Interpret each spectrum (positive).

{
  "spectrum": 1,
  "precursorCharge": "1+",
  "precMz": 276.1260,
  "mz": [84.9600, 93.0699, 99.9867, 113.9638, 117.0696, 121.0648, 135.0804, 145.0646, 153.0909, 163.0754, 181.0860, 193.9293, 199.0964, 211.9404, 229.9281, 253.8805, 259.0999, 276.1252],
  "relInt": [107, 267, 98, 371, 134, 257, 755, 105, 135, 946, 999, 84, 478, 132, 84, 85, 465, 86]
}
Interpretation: Composition C12H22NO4S+; not identified further. tR 150 s.
Peak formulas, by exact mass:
276.1252 = precursor
259.0999 = C12H19O4S+ (NH3 lost)
199.0964 = C10H15O4+ (C2H7NS lost)
181.0860 = C10H13O3+ (C2H9NOS lost)
163.0754 = C10H11O2+
153.0909 = C9H13O2+
145.0646 = C10H9O+
135.0804 = C9H11O+
121.0648 = C8H9O+
117.0696 = C9H9+
93.0699 = C7H9+

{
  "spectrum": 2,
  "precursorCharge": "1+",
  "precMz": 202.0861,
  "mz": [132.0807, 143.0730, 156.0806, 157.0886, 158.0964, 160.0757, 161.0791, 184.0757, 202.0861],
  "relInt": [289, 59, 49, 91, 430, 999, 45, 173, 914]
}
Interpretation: Composition C12H12NO2+; not identified further. tR 140 s.
Peak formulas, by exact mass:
202.0861 = precursor
184.0757 = C12H10NO+ (H2O lost)
160.0757 = C10H10NO+ (C2H2O lost)
158.0964 = C11H12N+ (CO2 lost)
156.0806 = C11H10N+ (CH2O2 lost)
132.0807 = C9H10N+ (C3H2O2 lost)

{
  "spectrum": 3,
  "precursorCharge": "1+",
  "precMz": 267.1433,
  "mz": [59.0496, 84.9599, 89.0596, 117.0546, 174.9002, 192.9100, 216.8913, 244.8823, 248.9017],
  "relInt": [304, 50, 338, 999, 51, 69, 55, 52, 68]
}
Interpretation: Likely formula C11H22O7 ([M+H]+, ion C11H23O7+). Likely class: Carboxylic acids and derivatives. tR 130 s.
Ranked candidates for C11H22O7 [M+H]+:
COC(=O)COCCOCCOCCOCCO 26%
none of these 74%
Peak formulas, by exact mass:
117.0546 = C5H9O3+
89.0596 = C4H9O2+
59.0496 = C3H7O+

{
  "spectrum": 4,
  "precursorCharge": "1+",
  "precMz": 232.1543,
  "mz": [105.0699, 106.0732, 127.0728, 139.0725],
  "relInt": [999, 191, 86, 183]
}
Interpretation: Composition C11H22NO4+; not identified further. Another ion of the same compound would help confirm this. tR 167 s.
Peak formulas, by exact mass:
105.0699 = C8H9+

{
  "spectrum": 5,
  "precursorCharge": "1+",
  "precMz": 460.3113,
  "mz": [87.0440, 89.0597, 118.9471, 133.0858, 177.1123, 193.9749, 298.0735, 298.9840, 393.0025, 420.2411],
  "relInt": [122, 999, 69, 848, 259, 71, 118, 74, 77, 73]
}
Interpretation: Likely formula C20H42O10 ([M+NH4]+, ion C20H46NO10+). tR 159 s.
Ranked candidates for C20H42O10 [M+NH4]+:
OCCOCCOCCOCCOCCCCOCCOCCOCCOCCO 48%
PEG-10EO, CCOCCOCCOCCOCCOCCOCCOCCOCCOCCO 8%
none of these 44%
Peak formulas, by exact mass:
177.1123 = C8H17O4+
133.0858 = C6H13O3+
89.0597 = C4H9O2+
87.0440 = C4H7O2+

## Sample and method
Species: Mus musculus
Acquired on: Q Exactive
Method: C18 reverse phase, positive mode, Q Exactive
Treatment: control (no sleep deprivation)
Material: serum
Health: healthy
Strain: C57BL/6N
Extract: methanol-water (4:1)
Data set: ONR Primary - plasma
Keywords: sleep, GNPS, plasma, metabolomics
